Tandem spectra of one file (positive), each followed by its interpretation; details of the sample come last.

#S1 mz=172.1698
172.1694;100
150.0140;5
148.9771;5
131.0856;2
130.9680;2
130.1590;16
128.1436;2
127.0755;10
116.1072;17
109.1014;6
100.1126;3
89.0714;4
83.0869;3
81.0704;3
Ion C10H22NO+, likely [M+H]+ of C10H21NO; structure open. RT = 4.2 min

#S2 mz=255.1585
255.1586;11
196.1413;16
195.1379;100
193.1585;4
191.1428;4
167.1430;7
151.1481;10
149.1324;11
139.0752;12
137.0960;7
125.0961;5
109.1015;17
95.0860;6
Fragment formulas: 195.1379 C12H19O2+, 139.0752 C8H11O2+, 109.1015 C8H13+. The ion is C14H23O4+. RT = 4.2 min

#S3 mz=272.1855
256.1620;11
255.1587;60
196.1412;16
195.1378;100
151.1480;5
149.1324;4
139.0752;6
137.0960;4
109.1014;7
Peaks explained: 255.1587 C14H23O4+, 195.1378 C12H19O2+, 151.1480 C11H19+, 149.1324 C11H17+, 139.0752 C8H11O2+, 109.1014 C8H13+. The ion is C14H26NO4+. RT = 4.2 min

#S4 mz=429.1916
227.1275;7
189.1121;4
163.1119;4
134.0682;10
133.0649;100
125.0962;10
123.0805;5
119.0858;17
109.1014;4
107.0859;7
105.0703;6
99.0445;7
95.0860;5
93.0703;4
Fragments: 227.1275 C12H19O4+, 133.0649 C9H9O+, 119.0858 C9H11+, 107.0859 C8H11+, 105.0703 C8H9+, 99.0445 C5H7O2+. The ion is C24H29O7+. RT = 4.5 min

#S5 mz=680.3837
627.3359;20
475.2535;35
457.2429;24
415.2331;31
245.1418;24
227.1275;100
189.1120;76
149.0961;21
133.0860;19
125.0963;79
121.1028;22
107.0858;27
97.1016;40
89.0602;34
The ion is C32H58NO14+. RT = 4.5 min

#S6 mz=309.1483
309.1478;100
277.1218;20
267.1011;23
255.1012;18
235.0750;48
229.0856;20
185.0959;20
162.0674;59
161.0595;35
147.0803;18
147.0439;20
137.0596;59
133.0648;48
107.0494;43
The ion is C20H21O3+. RT = 4.5 min

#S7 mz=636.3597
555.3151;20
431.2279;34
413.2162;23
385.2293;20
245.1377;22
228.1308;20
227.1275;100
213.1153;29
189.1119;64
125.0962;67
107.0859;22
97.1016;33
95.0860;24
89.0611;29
Fragments: 431.2279 C21H35O9+, 227.1275 C12H19O4+, 189.1119 C9H17O4+. The ion is C30H54NO13+. RT = 4.6 min

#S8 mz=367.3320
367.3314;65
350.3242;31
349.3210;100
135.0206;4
Ion C22H43N2O2+, likely [M+H]+ of C22H42N2O2; structure open. RT = 4.6 min.
Possible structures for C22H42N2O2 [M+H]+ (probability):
  12-hydroxy-N-pyrrolidin-1-yloctadec-9-enamide, CCCCCCC(O)CC=CCCCCCCCC(=O)NN1CCCC1 0.14
  CCCCCCC(O)CC=CCCCCCCCC1=NCCN1CCO (in silico) 0.05
  CCCCCCC(O)CC=CCCCCCCCC(=O)N1CCNCC1 (in silico) 0.03
  not listed 0.78

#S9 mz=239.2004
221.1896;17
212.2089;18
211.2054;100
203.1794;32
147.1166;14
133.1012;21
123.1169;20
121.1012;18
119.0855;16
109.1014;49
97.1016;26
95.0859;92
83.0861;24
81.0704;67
Assigned ions: 211.2054 C14H27O+, 203.1794 C15H23+, 109.1014 C8H13+, 97.1016 C7H13+, 95.0859 C7H11+, 81.0704 C6H9+. The ion is C15H27O2+. RT = 4.6 min

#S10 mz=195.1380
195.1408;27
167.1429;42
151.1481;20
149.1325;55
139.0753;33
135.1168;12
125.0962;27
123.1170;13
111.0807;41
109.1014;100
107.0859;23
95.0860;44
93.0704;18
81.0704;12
Peaks explained: 149.1325 C11H17+, 109.1014 C8H13+. Ion C12H19O2+, likely [M+H]+ of C12H18O2; structure open. RT = 4.7 min

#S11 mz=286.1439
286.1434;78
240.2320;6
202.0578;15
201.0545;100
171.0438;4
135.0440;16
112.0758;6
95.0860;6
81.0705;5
The ion is C17H20NO3+. Class: Benzodioxoles. RT = 4.7 min

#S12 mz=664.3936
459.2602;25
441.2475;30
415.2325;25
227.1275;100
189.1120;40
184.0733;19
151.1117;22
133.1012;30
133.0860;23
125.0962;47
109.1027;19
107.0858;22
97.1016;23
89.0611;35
Ion C32H58NO13+, likely [M+NH4]+ of C32H54O13; structure open. RT = 4.7 min

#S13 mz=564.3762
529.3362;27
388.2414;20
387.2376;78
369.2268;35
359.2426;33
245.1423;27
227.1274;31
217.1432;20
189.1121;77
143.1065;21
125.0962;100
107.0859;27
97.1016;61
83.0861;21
The ion is C28H54NO10+. RT = 4.8 min

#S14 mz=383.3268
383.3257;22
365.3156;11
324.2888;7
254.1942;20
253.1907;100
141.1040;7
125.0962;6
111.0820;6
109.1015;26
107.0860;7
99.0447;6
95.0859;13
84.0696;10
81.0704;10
Assigned ions: 253.1907 C14H25N2O2+, 109.1015 C8H13+, 95.0859 C7H11+. Ion formula probably C22H43N2O3+. RT = 4.8 min

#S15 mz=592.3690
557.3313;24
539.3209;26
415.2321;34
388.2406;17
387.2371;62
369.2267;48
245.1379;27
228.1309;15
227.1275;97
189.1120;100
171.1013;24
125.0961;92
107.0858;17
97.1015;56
Ion C29H54NO11+, likely [M+NH4]+ of C29H50O11; structure open. RT = 4.8 min

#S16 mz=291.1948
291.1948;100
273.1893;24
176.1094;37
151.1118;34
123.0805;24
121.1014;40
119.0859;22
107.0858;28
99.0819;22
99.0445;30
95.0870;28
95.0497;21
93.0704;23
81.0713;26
The ion is C18H27O3+. RT = 4.9 min

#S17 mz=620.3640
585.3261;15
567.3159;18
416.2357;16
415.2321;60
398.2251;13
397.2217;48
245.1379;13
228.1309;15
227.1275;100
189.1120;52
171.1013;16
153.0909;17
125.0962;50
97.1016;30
Main product ions: 415.2321 C21H35O8+, 397.2217 C21H33O7+, 227.1275 C12H19O4+, 189.1120 C9H17O4+. Ion formula probably C30H54NO12+. RT = 4.9 min

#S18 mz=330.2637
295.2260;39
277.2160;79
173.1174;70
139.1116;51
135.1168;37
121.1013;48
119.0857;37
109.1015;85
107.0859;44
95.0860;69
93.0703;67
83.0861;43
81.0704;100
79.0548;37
Main product ions: 277.2160 C18H29O2+, 173.1174 C9H17O3+, 109.1015 C8H13+, 95.0860 C7H11+, 93.0703 C7H9+, 81.0704 C6H9+. Ion C18H36NO4+, likely [M+NH4]+ of C18H32O4; structure open. RT = 4.9 min

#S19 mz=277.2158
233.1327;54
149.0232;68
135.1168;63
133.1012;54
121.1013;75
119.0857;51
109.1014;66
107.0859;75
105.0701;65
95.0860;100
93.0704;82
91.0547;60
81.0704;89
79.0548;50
Fragments: 121.1013 C9H13+, 109.1014 C8H13+, 107.0859 C8H11+, 95.0860 C7H11+, 93.0704 C7H9+, 81.0704 C6H9+. Level 3: C18H28O2 | [M+H]+ | FA 18:4 or isomer. The chain is known only by its carbons and double bonds. (fatty acid). RT = 5.0 min

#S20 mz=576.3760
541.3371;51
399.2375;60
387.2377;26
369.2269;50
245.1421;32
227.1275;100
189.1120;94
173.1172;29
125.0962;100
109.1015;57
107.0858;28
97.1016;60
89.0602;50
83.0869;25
The ion is C29H54NO10+. RT = 5.0 min

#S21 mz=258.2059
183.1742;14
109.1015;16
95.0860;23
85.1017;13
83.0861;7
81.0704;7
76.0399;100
Formula C14H27NO3, ion [M+H]+. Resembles N-Lauroylglycine (CCCCCCCCCCCC(=O)NCC(=O)O) but not peak for peak; possibly an isomer. Chain isomers are possible. Class: Carboxylic acids and derivatives. RT = 5.1 min

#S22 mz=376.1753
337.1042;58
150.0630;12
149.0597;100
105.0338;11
Best structure, with high confidence: Triethylene glycol dibenzoate, O=C(OCCOCCOCCOC(=O)c1ccccc1)c1ccccc1 (C20H22O6, [M+NH4]+). Class: Benzene and substituted derivatives. RT = 5.1 min.
Possible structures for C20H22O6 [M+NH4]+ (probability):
  Triethylene glycol dibenzoate, O=C(OCCOCCOCCOC(=O)c1ccccc1)c1ccccc1 0.90
  not listed 0.10

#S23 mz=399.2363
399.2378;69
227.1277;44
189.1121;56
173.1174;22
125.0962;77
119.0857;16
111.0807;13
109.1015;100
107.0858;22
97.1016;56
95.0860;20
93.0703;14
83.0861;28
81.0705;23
The ion is C21H35O7+. Possibly formed in the source. RT = 5.1 min

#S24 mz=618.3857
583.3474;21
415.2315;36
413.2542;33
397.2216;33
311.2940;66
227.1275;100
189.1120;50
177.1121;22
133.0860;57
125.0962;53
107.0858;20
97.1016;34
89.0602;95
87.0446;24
Ion C31H56NO11+, likely [M+NH4]+ of C31H52O11; structure open. RT = 5.1 min

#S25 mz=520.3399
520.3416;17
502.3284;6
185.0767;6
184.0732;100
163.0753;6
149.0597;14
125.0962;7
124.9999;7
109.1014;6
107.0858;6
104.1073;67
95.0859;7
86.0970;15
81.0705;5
Peaks explained: 184.0732 C5H15NO4P+, 149.0597 C9H9O2+, 124.9999 C2H6O4P+, 104.1073 C5H14NO+, 95.0859 C7H11+, 86.0970 C5H12N+. [M+H]+ of LPC 18:2, C26H50NO7P (rule-based lipid annotation). Double-bond position and branching are not determined. RT = 5.1 min

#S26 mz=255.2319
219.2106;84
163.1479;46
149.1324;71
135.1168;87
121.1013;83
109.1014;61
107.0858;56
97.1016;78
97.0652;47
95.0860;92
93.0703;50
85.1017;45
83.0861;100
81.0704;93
The ion is C16H31O2+. Class: Fatty Acyls. RT = 5.2 min

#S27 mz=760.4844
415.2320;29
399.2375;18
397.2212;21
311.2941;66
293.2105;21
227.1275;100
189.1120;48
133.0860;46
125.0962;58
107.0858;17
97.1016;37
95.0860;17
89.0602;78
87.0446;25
Ion C39H70NO13+, likely [M+NH4]+ of C39H66O13; structure open. RT = 5.2 min

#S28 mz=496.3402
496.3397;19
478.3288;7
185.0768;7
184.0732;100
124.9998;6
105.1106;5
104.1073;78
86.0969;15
Peaks explained: 478.3288 C24H49NO6P+, 184.0732 C5H15NO4P+, 124.9998 C2H6O4P+, 104.1073 C5H14NO+, 86.0969 C5H12N+. Lipid: LPC 16:0 (C24H50NO7P, [M+H]+). Branching and the place of the chain on the backbone are not determined. RT = 5.2 min

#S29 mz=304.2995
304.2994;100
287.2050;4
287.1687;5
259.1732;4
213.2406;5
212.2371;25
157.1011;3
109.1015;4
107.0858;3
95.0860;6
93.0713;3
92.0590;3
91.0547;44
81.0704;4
The ion is C21H38N+. RT = 5.3 min

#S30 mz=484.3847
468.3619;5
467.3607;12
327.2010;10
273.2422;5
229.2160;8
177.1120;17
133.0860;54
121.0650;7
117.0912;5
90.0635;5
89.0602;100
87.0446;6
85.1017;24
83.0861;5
Fragments: 467.3607 C24H51O8+, 327.2010 C14H31O8+, 177.1120 C8H17O4+, 133.0860 C6H13O3+, 89.0602 C4H9O2+, 85.1017 C6H13+. Ion C24H54NO8+, likely [M+NH4]+ of C24H50O8; structure open. Class: Organooxygen compounds. RT = 5.3 min.
Possible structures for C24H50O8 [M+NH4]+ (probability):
  CCCCCCCCCCOCCOCCOCCOCCOCCOCCOCCO 0.50
  not listed 0.50

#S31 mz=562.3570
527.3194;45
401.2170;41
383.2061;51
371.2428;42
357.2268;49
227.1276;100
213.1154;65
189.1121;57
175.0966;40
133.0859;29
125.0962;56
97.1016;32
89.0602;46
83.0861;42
Main product ions: 527.3194 C28H47O9+, 371.2428 C20H35O6+, 357.2268 C19H33O6+, 227.1276 C12H19O4+, 189.1121 C9H17O4+, 89.0602 C4H9O2+. The ion is C28H52NO10+. Class: Glycerolipids. RT = 5.3 min

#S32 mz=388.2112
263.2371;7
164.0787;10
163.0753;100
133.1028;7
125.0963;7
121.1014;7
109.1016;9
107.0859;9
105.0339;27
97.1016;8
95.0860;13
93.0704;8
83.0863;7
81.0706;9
The ion is C22H30NO5+. RT = 5.3 min

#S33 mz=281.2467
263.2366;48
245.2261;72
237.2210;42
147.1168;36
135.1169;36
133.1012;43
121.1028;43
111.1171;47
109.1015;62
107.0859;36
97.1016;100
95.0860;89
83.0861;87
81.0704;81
The ion is C18H33O2+. Class: Fatty Acyls. RT = 5.3 min

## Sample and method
Organism listed for the study: Homo sapiens
Instrument: Q Exactive
Preparation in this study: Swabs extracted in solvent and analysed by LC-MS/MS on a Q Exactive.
Sample: area: passenger; material: car surface swab
Data set: MS Group 3 through 3
Accession: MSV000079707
